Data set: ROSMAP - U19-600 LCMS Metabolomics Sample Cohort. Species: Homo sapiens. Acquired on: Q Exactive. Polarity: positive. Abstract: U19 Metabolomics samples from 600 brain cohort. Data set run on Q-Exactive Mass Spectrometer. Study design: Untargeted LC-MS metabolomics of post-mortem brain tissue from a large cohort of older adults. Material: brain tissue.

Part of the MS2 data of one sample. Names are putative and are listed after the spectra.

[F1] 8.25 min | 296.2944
# Major (30-100%)
69.0705 [C5H9+] / 83.0861 [C6H11+] / 97.1016 [C7H13+ (C12H25NO lost)] / 254.2840 [C17H36N+ (C2H2O lost)] / 296.2944 [C19H38NO+ precursor]
# Moderate (5-30%)
55.0550 [C4H7+] / 57.0706 [C4H9+] / 60.0451 [C2H6NO+] / 71.0862 [C5H11+] / 85.1016 [C6H13+] / 111.1171 [C8H15+ (C11H23NO lost)] / 125.1324 [C9H17+ (C10H21NO lost)] / 255.2874
# Minor (0-5%)
58.0659 [C3H8N+] / 80.9484 / 84.0894 / 90.9771 / 95.0859 / 98.1048 / 112.1205 / 167.1795 [C12H23+ (C7H15NO lost)] / 237.2575 [C17H33+ (C2H5NO lost)]
[F2] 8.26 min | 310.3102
# Major (30-100%)
69.0705 [C5H9+] / 83.0860 [C6H11+] / 97.1016 [C7H13+] / 268.2995 [C18H38N+ (C2H2O lost)] / 310.3100 [C20H40NO+ precursor]
# Moderate (5-30%)
55.0550 [C4H7+] / 57.0707 [C4H9+] / 60.0451 [C2H6NO+] / 71.0861 [C5H11+] / 85.1017 [C6H13+] / 90.9771 / 111.1171 [C8H15+ (C12H25NO lost)] / 125.1324 [C9H17+ (C11H23NO lost)] / 269.3030
# Minor (0-5%)
58.0740 / 60.0466 / 84.0893 / 98.1048 / 100.1119 [C6H14N+] / 106.9507 / 109.1012 [C8H13+] / 139.1480 [C10H19+ (C10H21NO lost)]
[F3] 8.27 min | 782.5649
# Major (30-100%)
86.0969 [C5H12N+] / 146.9817 [C2H5NaO4P+] / 184.0732
# Moderate (5-30%)
57.0706 [C4H9+] / 124.9998
# Minor (0-5%)
55.0551 / 60.0816 / 67.0549 / 69.0706 / 71.0736 / 71.0862 / 81.0705 / 83.0860 / 85.1017 / 87.1002 / 93.0702 / 95.0859 / 109.1014 / 185.0767 / 360.9192 / 617.5308 / 657.9965
[F4] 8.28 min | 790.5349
# Major (30-100%)
120.9662 / 164.0082 [C2H8NNaO4P+] / 184.0732
# Moderate (5-30%)
57.0706 [C4H9+] / 67.0549 [C5H7+] / 69.0706 [C5H9+] / 71.0862 [C5H11+] / 79.0548 [C6H7+] / 81.0704 [C6H9+] / 83.0860 [C6H11+] / 85.1018 [C6H13+] / 86.0969 [C5H12N+] / 91.0547 [C7H7+] / 91.8870 / 93.0703 [C7H9+] / 95.0860 [C7H11+] / 97.1016 [C7H13+] / 105.0702 [C8H9+] / 109.1015 [C8H13+] / 124.9999 / 185.0767 / 186.0778
[F5] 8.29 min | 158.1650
# Major (30-100%)
72.0814 [C4H10N+ (C4H10N2 lost)] / 98.0968 [C6H12N+ (C2H8N2 lost)]
# Moderate (5-30%)
55.9351 / 70.0658 [C4H8N+ (C4H12N2 lost)] / 76.9336 / 90.9772 / 100.1124 [C6H14N+ (C2H6N2 lost)] / 112.1123 [C7H14N+ (CH6N2 lost)] / 115.1231 [C6H15N2+ (C2H5N lost)] / 117.9597 / 128.9509 / 135.9452 / 141.1386 [C8H17N2+ (NH3 lost)] / 158.1649 [C8H20N3+ precursor]
# Minor (0-5%)
56.0502 / 73.0847 / 86.0969 / 87.0921 [C4H11N2+ (C4H9N lost)] / 99.1001 / 135.9700 / 143.1541 / 146.9613

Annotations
F1 (296.2944): The ion is C19H38NO+.
F2 (310.3102): The ion is C20H40NO+.
Chance of each structure for C20H39NO [M+H]+: 0.30 N-[(Z)-octadec-9-enyl]acetamide, CCCCCCCCC=CCCCCCCCCNC(C)=O; 0.70 none of these
F3 (782.5649): The ion is C42H82NNaO8P+. Likely class: Glycerophospholipids.
F4 (790.5349): The ion is C43H78NNaO8P+. Likely class: Glycerophospholipids. Another ion of the same compound would help confirm this.
F5 (158.1650): Ion C8H20N3+, likely [M+H]+ of C8H19N3; structure open. Likely class: Organonitrogen compounds.
Chance of each structure for C8H19N3 [M+H]+: 0.50 1,4,7-Triazacycloundecane, C1CCNCCNCCNC1; 0.05 1,4,8-triazacycloundecane, C1CNCCCNCCNC1; 0.45 none of these
